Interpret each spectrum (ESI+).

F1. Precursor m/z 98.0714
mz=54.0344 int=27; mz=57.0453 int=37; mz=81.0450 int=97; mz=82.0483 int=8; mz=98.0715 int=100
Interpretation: Composition C4H8N3+; not identified further. Retention time: 8.2 min.
Peak formulas, by exact mass: 54.0344 = C3H4N+; 57.0453 = C2H5N2+; 81.0450 = C4H5N2+; 98.0715 = C4H8N3+ precursor

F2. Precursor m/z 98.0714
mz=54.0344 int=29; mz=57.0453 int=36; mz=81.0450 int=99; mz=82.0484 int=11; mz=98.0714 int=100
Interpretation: Composition C4H8N3+; not identified further. Retention time: 8.2 min.
Peak formulas, by exact mass: 54.0344 = C3H4N+; 57.0453 = C2H5N2+; 81.0450 = C4H5N2+; 98.0714 = C4H8N3+ precursor

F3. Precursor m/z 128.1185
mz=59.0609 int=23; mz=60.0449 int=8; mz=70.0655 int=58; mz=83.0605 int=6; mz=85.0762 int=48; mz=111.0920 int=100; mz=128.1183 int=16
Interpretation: Composition C6H14N3+; not identified further. Retention time: 8.3 min.
Peak formulas, by exact mass: 59.0609 = C2H7N2+; 70.0655 = C4H8N+; 83.0605 = C4H7N2+; 85.0762 = C4H9N2+; 111.0920 = C6H11N2+; 128.1183 = C6H14N3+ precursor
Ranked candidates for C6H13N3 [M+H]+: 10% 2-(2-methyl-4,5-dihydroimidazol-1-yl)ethanamine, CC1=NCCN1CCN; 90% not listed

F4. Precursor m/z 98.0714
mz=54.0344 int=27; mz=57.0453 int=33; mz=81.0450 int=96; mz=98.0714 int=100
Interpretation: Composition C4H8N3+; not identified further. Retention time: 8.3 min.
Peak formulas, by exact mass: 54.0344 = C3H4N+; 57.0453 = C2H5N2+; 81.0450 = C4H5N2+; 98.0714 = C4H8N3+ precursor

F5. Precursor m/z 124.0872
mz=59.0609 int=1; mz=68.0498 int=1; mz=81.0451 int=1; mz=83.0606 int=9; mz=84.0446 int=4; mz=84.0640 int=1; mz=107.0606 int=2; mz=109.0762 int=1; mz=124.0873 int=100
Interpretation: Composition C6H10N3+; not identified further. Retention time: 8.3 min.
Peak formulas, by exact mass: 59.0609 = C2H7N2+; 68.0498 = C4H6N+; 81.0451 = C4H5N2+; 83.0606 = C4H7N2+; 107.0606 = C6H7N2+; 124.0873 = C6H10N3+ precursor

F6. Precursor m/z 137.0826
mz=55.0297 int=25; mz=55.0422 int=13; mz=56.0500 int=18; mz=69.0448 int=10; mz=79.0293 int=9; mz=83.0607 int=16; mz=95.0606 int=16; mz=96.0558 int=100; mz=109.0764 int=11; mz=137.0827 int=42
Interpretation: Composition C6H9N4+; not identified further. Retention time: 8.3 min.
Peak formulas, by exact mass: 55.0297 = C2H3N2+; 56.0500 = C3H6N+; 69.0448 = C3H5N2+; 79.0293 = C4H3N2+; 83.0607 = C4H7N2+; 95.0606 = C5H7N2+; 96.0558 = C4H6N3+; 137.0827 = C6H9N4+ precursor

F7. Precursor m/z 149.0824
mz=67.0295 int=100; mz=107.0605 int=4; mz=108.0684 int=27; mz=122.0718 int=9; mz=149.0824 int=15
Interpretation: Composition C7H9N4+; not identified further. Retention time: 8.3 min.
Peak formulas, by exact mass: 67.0295 = C3H3N2+; 107.0605 = C6H7N2+; 108.0684 = C6H8N2+•; 122.0718 = C6H8N3+; 149.0824 = C7H9N4+ precursor

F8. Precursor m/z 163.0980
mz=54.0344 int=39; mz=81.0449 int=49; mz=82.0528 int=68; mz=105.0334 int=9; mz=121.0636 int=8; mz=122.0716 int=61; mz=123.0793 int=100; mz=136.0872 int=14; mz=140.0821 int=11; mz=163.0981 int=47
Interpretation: Composition C8H11N4+; not identified further. Retention time: 8.3 min.
Peak formulas, by exact mass: 54.0344 = C3H4N+; 81.0449 = C4H5N2+; 122.0716 = C6H8N3+; 123.0793 = C6H9N3+•; 136.0872 = C7H10N3+; 163.0981 = C8H11N4+ precursor

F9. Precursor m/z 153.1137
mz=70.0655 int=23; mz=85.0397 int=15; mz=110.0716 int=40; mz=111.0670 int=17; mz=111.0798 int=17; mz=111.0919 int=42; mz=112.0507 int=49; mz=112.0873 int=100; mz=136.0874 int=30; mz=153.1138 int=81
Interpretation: Composition C7H13N4+; not identified further. Retention time: 8.3 min.
Peak formulas, by exact mass: 70.0655 = C4H8N+; 110.0716 = C5H8N3+; 111.0670 = C4H7N4+; 111.0919 = C6H11N2+; 112.0873 = C5H10N3+; 136.0874 = C7H10N3+; 153.1138 = C7H13N4+ precursor

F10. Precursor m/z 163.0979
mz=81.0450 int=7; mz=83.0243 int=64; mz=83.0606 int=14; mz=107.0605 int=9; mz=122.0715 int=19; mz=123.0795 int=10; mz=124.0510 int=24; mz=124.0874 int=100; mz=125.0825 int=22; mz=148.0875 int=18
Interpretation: Composition C8H11N4+; not identified further. Retention time: 8.3 min.
Peak formulas, by exact mass: 81.0450 = C4H5N2+; 83.0606 = C4H7N2+; 107.0605 = C6H7N2+; 122.0715 = C6H8N3+; 124.0874 = C6H10N3+; 125.0825 = C5H9N4+

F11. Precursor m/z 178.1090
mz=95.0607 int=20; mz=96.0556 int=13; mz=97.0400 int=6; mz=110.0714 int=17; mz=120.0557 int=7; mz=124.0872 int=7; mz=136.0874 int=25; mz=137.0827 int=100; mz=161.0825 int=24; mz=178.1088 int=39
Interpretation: Composition C8H12N5+; not identified further. Retention time: 8.3 min.
Peak formulas, by exact mass: 95.0607 = C5H7N2+; 96.0556 = C4H6N3+; 110.0714 = C5H8N3+; 120.0557 = C6H6N3+; 124.0872 = C6H10N3+; 136.0874 = C7H10N3+; 137.0827 = C6H9N4+; 161.0825 = C8H9N4+; 178.1088 = C8H12N5+ precursor

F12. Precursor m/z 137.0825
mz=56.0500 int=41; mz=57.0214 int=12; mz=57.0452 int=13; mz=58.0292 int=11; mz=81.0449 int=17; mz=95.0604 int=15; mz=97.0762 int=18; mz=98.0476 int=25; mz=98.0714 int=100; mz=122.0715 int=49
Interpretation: Composition C6H9N4+; not identified further. Retention time: 8.3 min.
Peak formulas, by exact mass: 56.0500 = C3H6N+; 57.0452 = C2H5N2+; 81.0449 = C4H5N2+; 95.0604 = C5H7N2+; 97.0762 = C5H9N2+; 98.0714 = C4H8N3+

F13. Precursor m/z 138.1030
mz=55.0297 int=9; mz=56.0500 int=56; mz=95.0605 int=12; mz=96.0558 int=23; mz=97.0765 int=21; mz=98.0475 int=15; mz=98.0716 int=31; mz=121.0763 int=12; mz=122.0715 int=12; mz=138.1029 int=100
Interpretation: Composition C7H12N3+; not identified further. Retention time: 8.3 min.
Peak formulas, by exact mass: 55.0297 = C2H3N2+; 56.0500 = C3H6N+; 95.0605 = C5H7N2+; 96.0558 = C4H6N3+; 97.0765 = C5H9N2+; 98.0716 = C4H8N3+; 121.0763 = C7H9N2+; 122.0715 = C6H8N3+; 138.1029 = C7H12N3+ precursor

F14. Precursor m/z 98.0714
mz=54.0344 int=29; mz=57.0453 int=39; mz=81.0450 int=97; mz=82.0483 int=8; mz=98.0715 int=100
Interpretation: Composition C4H8N3+; not identified further. Retention time: 8.3 min.
Peak formulas, by exact mass: 54.0344 = C3H4N+; 57.0453 = C2H5N2+; 81.0450 = C4H5N2+; 98.0715 = C4H8N3+ precursor

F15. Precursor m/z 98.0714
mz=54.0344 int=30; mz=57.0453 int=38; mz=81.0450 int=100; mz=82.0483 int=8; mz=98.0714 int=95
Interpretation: Composition C4H8N3+; not identified further. Retention time: 8.3 min.
Peak formulas, by exact mass: 54.0344 = C3H4N+; 57.0453 = C2H5N2+; 81.0450 = C4H5N2+; 98.0714 = C4H8N3+ precursor

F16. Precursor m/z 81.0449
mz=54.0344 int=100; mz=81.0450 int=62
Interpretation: Composition C4H5N2+; not identified further. Possibly formed in the source. Retention time: 8.3 min.
Peak formulas, by exact mass: 54.0344 = C3H4N+; 81.0450 = C4H5N2+ precursor

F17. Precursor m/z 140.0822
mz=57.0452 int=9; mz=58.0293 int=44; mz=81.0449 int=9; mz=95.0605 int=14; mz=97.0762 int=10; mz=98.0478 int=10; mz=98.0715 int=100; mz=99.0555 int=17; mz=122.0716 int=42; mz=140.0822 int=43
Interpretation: Ion C6H10N3O+, likely [M+H]+ of C6H9N3O; structure open. Retention time: 8.3 min.
Peak formulas, by exact mass: 57.0452 = C2H5N2+; 58.0293 = C2H4NO+; 81.0449 = C4H5N2+; 95.0605 = C5H7N2+; 97.0762 = C5H9N2+; 98.0715 = C4H8N3+; 99.0555 = C4H7N2O+; 122.0716 = C6H8N3+; 140.0822 = C6H10N3O+ precursor

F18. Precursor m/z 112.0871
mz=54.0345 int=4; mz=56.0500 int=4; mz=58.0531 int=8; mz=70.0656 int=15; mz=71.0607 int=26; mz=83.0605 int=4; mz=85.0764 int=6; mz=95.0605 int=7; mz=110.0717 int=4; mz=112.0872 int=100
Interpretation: Composition C5H10N3+; not identified further. Retention time: 8.3 min.
Peak formulas, by exact mass: 54.0345 = C3H4N+; 56.0500 = C3H6N+; 70.0656 = C4H8N+; 71.0607 = C3H7N2+; 83.0605 = C4H7N2+; 85.0764 = C4H9N2+; 95.0605 = C5H7N2+; 112.0872 = C5H10N3+ precursor

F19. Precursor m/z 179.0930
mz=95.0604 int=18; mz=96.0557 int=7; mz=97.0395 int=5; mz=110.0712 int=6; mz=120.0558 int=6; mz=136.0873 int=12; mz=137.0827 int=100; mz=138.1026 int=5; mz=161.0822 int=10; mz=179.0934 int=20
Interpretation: Composition C8H11N4O+; not identified further. Retention time: 8.3 min.
Peak formulas, by exact mass: 95.0604 = C5H7N2+; 96.0557 = C4H6N3+; 97.0395 = C4H5N2O+; 110.0712 = C5H8N3+; 120.0558 = C6H6N3+; 136.0873 = C7H10N3+; 137.0827 = C6H9N4+; 161.0822 = C8H9N4+; 179.0934 = C8H11N4O+ precursor

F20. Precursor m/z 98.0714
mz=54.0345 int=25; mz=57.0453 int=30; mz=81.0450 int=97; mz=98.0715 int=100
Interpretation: Composition C4H8N3+; not identified further. Retention time: 8.4 min.
Peak formulas, by exact mass: 54.0345 = C3H4N+; 57.0453 = C2H5N2+; 81.0450 = C4H5N2+; 98.0715 = C4H8N3+ precursor

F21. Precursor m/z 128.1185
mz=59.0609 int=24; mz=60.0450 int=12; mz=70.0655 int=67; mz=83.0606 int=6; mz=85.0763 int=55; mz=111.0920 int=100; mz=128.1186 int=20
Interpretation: Composition C6H14N3+; not identified further. Retention time: 8.4 min.
Peak formulas, by exact mass: 59.0609 = C2H7N2+; 70.0655 = C4H8N+; 83.0606 = C4H7N2+; 85.0763 = C4H9N2+; 111.0920 = C6H11N2+; 128.1186 = C6H14N3+ precursor
Ranked candidates for C6H13N3 [M+H]+: 10% 2-(2-methyl-4,5-dihydroimidazol-1-yl)ethanamine, CC1=NCCN1CCN; 90% not listed

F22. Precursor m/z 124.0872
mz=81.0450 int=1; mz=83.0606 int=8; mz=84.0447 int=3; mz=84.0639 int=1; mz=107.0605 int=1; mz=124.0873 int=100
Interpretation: Composition C6H10N3+; not identified further. Retention time: 8.4 min.
Peak formulas, by exact mass: 81.0450 = C4H5N2+; 83.0606 = C4H7N2+; 107.0605 = C6H7N2+; 124.0873 = C6H10N3+ precursor

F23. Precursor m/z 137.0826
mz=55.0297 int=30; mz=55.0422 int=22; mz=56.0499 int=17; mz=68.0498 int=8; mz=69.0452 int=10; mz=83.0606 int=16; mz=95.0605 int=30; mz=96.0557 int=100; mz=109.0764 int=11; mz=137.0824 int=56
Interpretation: Composition C6H9N4+; not identified further. Retention time: 8.4 min.
Peak formulas, by exact mass: 55.0297 = C2H3N2+; 56.0499 = C3H6N+; 68.0498 = C4H6N+; 69.0452 = C3H5N2+; 83.0606 = C4H7N2+; 95.0605 = C5H7N2+; 96.0557 = C4H6N3+; 137.0824 = C6H9N4+ precursor

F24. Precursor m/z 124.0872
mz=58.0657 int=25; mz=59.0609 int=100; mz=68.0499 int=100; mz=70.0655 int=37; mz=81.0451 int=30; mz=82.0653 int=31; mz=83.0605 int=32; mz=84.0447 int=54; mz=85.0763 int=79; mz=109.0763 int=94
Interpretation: Composition C6H10N3+; not identified further. Retention time: 8.4 min.
Peak formulas, by exact mass: 58.0657 = C3H8N+; 59.0609 = C2H7N2+; 68.0499 = C4H6N+; 70.0655 = C4H8N+; 81.0451 = C4H5N2+; 82.0653 = C5H8N+; 83.0605 = C4H7N2+; 85.0763 = C4H9N2+

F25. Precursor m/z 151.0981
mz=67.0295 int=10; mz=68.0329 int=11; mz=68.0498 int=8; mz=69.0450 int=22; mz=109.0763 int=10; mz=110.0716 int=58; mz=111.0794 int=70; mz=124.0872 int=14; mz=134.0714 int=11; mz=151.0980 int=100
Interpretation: Composition C7H11N4+; not identified further. Retention time: 8.4 min.
Peak formulas, by exact mass: 67.0295 = C3H3N2+; 68.0498 = C4H6N+; 69.0450 = C3H5N2+; 109.0763 = C6H9N2+; 110.0716 = C5H8N3+; 124.0872 = C6H10N3+; 134.0714 = C7H8N3+; 151.0980 = C7H11N4+ precursor

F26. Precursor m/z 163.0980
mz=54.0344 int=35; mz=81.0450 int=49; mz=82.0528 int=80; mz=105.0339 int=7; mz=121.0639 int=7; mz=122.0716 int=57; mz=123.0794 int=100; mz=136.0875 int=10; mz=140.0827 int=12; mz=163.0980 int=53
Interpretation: Composition C8H11N4+; not identified further. Retention time: 8.4 min.
Peak formulas, by exact mass: 54.0344 = C3H4N+; 81.0450 = C4H5N2+; 122.0716 = C6H8N3+; 123.0794 = C6H9N3+•; 136.0875 = C7H10N3+; 163.0980 = C8H11N4+ precursor

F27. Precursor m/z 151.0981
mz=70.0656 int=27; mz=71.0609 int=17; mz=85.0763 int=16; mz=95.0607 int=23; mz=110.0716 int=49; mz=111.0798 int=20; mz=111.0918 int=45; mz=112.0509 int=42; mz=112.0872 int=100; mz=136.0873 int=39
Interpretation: Composition C7H11N4+; not identified further. Retention time: 8.4 min.
Peak formulas, by exact mass: 70.0656 = C4H8N+; 71.0609 = C3H7N2+; 85.0763 = C4H9N2+; 95.0607 = C5H7N2+; 110.0716 = C5H8N3+; 111.0918 = C6H11N2+; 112.0872 = C5H10N3+

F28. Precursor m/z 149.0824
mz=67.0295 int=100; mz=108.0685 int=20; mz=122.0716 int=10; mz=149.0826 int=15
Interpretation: Composition C7H9N4+; not identified further. Retention time: 8.4 min.
Peak formulas, by exact mass: 67.0295 = C3H3N2+; 108.0685 = C6H8N2+•; 122.0716 = C6H8N3+; 149.0826 = C7H9N4+ precursor

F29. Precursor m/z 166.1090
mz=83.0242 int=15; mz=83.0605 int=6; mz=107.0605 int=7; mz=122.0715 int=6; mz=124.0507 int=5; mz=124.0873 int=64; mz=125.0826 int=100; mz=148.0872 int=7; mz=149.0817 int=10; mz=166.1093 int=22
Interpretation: Composition C7H12N5+; not identified further. Retention time: 8.4 min.
Peak formulas, by exact mass: 83.0605 = C4H7N2+; 107.0605 = C6H7N2+; 122.0715 = C6H8N3+; 124.0873 = C6H10N3+; 125.0826 = C5H9N4+; 149.0817 = C7H9N4+; 166.1093 = C7H12N5+ precursor

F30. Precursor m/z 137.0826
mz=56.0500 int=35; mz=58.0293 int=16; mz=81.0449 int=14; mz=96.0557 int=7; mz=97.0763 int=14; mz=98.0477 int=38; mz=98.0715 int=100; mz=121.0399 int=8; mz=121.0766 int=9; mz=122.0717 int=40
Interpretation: Composition C6H9N4+; not identified further. Retention time: 8.4 min.
Peak formulas, by exact mass: 56.0500 = C3H6N+; 81.0449 = C4H5N2+; 96.0557 = C4H6N3+; 97.0763 = C5H9N2+; 98.0715 = C4H8N3+

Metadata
Organism or sample type: Homo sapiens
Acquired on: Q Exactive
Treatment: no bleaching (control)
Material: tooth crown (enamel and dentin)
Method: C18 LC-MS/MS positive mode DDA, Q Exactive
Data set: phase 3 300 human teeth samples
